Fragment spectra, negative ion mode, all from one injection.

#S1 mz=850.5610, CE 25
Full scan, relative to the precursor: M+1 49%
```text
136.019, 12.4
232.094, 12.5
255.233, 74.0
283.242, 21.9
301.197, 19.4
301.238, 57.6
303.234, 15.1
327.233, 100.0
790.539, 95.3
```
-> Level 3: PC 16:0_22:6 | C46H80NO8P | [M+HCOO]-. Double-bond positions are not determined. Observed at 1097 s.
Peak assignments: 255.233: C16H31O2-; 283.242: C21H31-; 301.238: C17H33O4-; 327.233: C22H31O2-; 790.539: C45H77NO8P- (loss of C2H4O2)

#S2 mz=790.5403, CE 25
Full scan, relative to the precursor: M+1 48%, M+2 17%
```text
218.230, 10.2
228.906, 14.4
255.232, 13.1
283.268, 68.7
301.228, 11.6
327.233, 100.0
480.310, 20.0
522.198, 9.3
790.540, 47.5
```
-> Ion C45H77NO8P-, likely [M-H]- of C45H78NO8P; structure open. Class: Glycerophospholipids. Observed at 1091 s.
Peak assignments: 255.232: C16H31O2-; 327.233: C22H31O2-; 790.540: C45H77NO8P- (precursor)

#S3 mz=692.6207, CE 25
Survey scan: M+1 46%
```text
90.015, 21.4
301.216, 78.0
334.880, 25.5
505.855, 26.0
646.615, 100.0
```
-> Ion formula C43H82NO5-; adduct and structure open. Class: Sphingolipids. Observed at 1102 s.
Peak assignments: 301.216: C20H29O2-; 646.615: C42H80NO3- (loss of CH2O2)

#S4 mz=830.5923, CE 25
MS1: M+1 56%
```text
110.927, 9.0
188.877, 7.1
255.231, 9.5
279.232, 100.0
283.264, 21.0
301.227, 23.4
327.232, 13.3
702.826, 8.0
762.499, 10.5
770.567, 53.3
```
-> [M+HCOO]- of PC 18:0_18:2, C44H84NO8P (rule-based lipid annotation). Observed at 1103 s.
Peak assignments: 279.232: C18H31O2-; 283.264: C18H35O2-; 327.232: C22H31O2-

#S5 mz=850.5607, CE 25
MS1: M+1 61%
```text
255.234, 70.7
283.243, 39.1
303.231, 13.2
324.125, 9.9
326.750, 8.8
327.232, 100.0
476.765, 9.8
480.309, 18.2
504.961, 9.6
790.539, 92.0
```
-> Fragments are those of a phosphatidylcholine. Mass fits PC 16:0_22:6, C46H80NO8P, as [M+HCOO]-. Double-bond positions are not determined. Observed at 1104 s.
Peak assignments: 283.243: C21H31-; 324.125: C19H18NO4-; 327.232: C22H31O2-; 480.309: C23H47NO7P-; 790.539: C45H77NO8P- (loss of C2H4O2)

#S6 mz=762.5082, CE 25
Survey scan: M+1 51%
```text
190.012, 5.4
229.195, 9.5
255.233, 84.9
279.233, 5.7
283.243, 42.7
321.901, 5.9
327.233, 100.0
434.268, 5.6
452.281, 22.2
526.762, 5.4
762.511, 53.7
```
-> Lipid PE 38:6 (C43H74NO8P, [M-H]-); chains and positions are not fixed. Observed at 1104 s.
Peak assignments: 190.012: C2H9NO7P-; 229.195: C17H25-; 255.233: C16H31O2-; 279.233: C18H31O2-; 283.243: C21H31-; 327.233: C22H31O2-; 434.268: C21H41NO6P-; 452.281: C28H38NO4-; 762.511: C43H73NO8P- (precursor)

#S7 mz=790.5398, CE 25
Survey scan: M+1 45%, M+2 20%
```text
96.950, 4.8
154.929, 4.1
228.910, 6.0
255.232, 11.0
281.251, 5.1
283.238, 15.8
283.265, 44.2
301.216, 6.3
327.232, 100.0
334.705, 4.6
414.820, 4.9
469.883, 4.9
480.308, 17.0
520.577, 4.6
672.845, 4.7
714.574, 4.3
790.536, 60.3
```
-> Ion C45H77NO8P-, likely [M-H]- of C45H78NO8P; structure open. Class: Glycerophospholipids. Observed at 1105 s.
Peak assignments: 255.232: C16H31O2-; 283.265: C18H35O2-; 301.216: C20H29O2-; 327.232: C22H31O2-; 480.308: C23H47NO7P-; 790.536: C45H77NO8P- (precursor)

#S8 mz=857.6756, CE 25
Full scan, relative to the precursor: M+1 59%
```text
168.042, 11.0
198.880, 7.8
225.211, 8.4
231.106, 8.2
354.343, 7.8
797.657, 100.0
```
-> Level 3: SM 42:2;O2 | C47H93N2O6P | [M+HCOO]-. Only the total of carbons and double bonds is known. Observed at 1099 s.
Peak assignments: 168.042: C4H11NO4P-

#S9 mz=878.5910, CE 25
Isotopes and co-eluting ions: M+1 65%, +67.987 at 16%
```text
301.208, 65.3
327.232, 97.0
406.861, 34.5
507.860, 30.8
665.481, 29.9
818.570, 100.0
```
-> Ion formula C49H85NO10P-; adduct and structure open. Class: Glycerophospholipids. Observed at 1092 s.
Peak assignments: 327.232: C22H31O2-; 818.570: C47H81NO8P- (loss of C2H4O2)

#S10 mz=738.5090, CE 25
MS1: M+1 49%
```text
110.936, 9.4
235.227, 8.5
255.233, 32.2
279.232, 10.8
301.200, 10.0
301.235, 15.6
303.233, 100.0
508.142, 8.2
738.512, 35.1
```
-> Ion C41H73NO8P-, likely [M-H]- of C41H74NO8P; structure open. Class: Glycerophospholipids. Observed at 1103 s.
Peak assignments: 255.233: C16H31O2-; 303.233: C20H31O2-; 738.512: C41H73NO8P- (precursor)

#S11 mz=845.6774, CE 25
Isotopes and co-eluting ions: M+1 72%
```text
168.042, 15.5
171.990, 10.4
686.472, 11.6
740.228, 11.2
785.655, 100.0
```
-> Fragments are those of a sphingomyelin. Mass fits SM 41:1;O2, C46H93N2O6P, as [M+HCOO]-. Observed at 1106 s.
Peak assignments: 168.042: C4H11NO4P-; 785.655: C45H90N2O6P- (loss of C2H4O2)

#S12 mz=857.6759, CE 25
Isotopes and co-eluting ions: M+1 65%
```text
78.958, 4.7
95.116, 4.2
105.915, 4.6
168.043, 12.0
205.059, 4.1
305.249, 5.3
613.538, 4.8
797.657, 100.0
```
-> Fragments are those of a sphingomyelin. Mass fits SM 42:2;O2, C47H93N2O6P, as [M+HCOO]-. Observed at 1108 s.
Peak assignments: 168.043: C4H11NO4P-; 205.059: C3H14N2O6P-; 305.249: C20H33O2-

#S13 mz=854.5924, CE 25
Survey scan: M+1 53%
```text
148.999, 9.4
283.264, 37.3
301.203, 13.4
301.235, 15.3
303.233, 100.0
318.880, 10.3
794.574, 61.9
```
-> Head-group and chain ions give phosphatidylcholine: PC 18:0_20:4, C46H84NO8P, [M+HCOO]-. Double-bond positions are not determined. Observed at 1090 s.
Peak assignments: 283.264: C18H35O2-; 303.233: C20H31O2-

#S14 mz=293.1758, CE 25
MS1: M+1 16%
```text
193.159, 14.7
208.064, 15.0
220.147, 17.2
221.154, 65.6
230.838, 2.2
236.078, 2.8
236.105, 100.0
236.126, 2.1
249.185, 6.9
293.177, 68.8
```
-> Ion formula C17H25O4-; adduct and structure open. Observed at 1103 s.
Peak assignments: 193.159: C13H21O-; 220.147: C14H20O2-•; 221.154: C14H21O2- (loss of C3H4O2); 236.105: C13H16O4-•; 249.185: C16H25O2- (loss of CO2); 293.177: C17H25O4- (precursor)

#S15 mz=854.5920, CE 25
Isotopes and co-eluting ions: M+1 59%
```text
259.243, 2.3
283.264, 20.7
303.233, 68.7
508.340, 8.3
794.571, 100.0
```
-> Fragments are those of a phosphatidylcholine. Mass fits PC 18:0_20:4, C46H84NO8P, as [M+HCOO]-. Double-bond positions are not determined. Observed at 1106 s.
Peak assignments: 283.264: C18H35O2-; 303.233: C20H31O2-; 508.340: C25H51NO7P-; 794.571: C45H81NO8P- (loss of C2H4O2)

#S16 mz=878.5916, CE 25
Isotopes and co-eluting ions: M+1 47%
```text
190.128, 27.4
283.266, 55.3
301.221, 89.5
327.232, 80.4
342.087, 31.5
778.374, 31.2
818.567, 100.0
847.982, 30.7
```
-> Head-group and chain ions give phosphatidylcholine: PC 18:0_22:6, C48H84NO8P, [M+HCOO]-. Observed at 1109 s.
Peak assignments: 327.232: C22H31O2-; 342.087: C15H19O7P-•

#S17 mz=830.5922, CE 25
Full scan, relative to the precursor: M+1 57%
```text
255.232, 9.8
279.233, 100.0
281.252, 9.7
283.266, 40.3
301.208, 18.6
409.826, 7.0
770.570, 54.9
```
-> Ion C45H85NO10P-, likely [M+HCOO]- of C44H84NO8P; structure open. Class: Glycerophospholipids. Observed at 1110 s.
Peak assignments: 255.232: C16H31O2-; 279.233: C18H31O2-; 770.570: C43H81NO8P- (loss of C2H4O2)

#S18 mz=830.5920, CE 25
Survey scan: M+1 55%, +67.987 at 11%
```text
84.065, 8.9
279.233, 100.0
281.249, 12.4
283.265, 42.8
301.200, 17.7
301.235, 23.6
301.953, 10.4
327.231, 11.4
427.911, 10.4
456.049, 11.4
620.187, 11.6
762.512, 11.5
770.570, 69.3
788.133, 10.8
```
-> PC 18:0_18:2, C44H84NO8P, [M+HCOO]-; phosphatidylcholine by its class-specific fragments. Observed at 1095 s.
Peak assignments: 279.233: C18H31O2-; 281.249: C18H33O2-; 327.231: C15H36O5P-; 770.570: C43H81NO8P- (loss of C2H4O2)

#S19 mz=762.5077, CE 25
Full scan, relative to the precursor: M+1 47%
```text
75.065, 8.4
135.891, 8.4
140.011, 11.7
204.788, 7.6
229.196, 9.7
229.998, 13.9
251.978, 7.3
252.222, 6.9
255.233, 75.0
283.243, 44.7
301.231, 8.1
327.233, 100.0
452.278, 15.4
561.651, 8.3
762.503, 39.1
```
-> Lipid: PE 16:0_22:6 (C43H74NO8P, [M-H]-). Chain lengths come from the fragments; sn-positions and double-bond positions are open. Observed at 1097 s.
Peak assignments: 140.011: C6H4O4-•; 229.196: C17H25-; 229.998: C8H7O6P-•; 255.233: C16H31O2-; 283.243: C21H31-; 327.233: C22H31O2-; 452.278: C21H43NO7P-; 762.503: C43H73NO8P- (precursor)

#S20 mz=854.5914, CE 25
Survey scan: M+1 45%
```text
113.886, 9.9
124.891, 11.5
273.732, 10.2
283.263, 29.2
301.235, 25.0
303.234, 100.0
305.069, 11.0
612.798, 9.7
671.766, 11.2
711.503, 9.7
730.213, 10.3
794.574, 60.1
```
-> PC 18:0_20:4, C46H84NO8P, [M+HCOO]-; phosphatidylcholine by its class-specific fragments. Observed at 1098 s.
Peak assignments: 283.263: C18H35O2-; 303.234: C20H31O2-; 305.069: C18H11NO4-•

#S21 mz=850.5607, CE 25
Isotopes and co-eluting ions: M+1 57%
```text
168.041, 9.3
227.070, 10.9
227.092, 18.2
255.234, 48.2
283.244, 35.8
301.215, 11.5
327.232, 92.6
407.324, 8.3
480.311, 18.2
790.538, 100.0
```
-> Lipid: PC 16:0_22:6 (C46H80NO8P, [M+HCOO]-). Double-bond positions are not determined. Observed at 1090 s.
Peak assignments: 227.092: C11H15O5-; 255.234: C16H31O2-; 327.232: C22H31O2-; 480.311: C30H42NO4-; 790.538: C45H77NO8P- (loss of C2H4O2)

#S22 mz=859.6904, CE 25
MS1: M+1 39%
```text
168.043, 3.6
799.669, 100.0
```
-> SM 42:1;O2, C47H95N2O6P, [M+HCOO]-; sphingomyelin by its class-specific fragments. Observed at 1106 s.
Peak assignments: 799.669: C46H92N2O6P- (loss of C2H4O2)

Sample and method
Sample origin: Mus musculus
MS platform: Thermo Q Exactive Plus Orbitrap
Study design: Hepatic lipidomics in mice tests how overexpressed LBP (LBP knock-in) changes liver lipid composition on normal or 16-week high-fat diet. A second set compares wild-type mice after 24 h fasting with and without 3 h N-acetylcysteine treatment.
Genotype: wild type
Material: liver
Method: negative mode, reversed phase C18
Treatment: 24 h fasting, no NAC
Sample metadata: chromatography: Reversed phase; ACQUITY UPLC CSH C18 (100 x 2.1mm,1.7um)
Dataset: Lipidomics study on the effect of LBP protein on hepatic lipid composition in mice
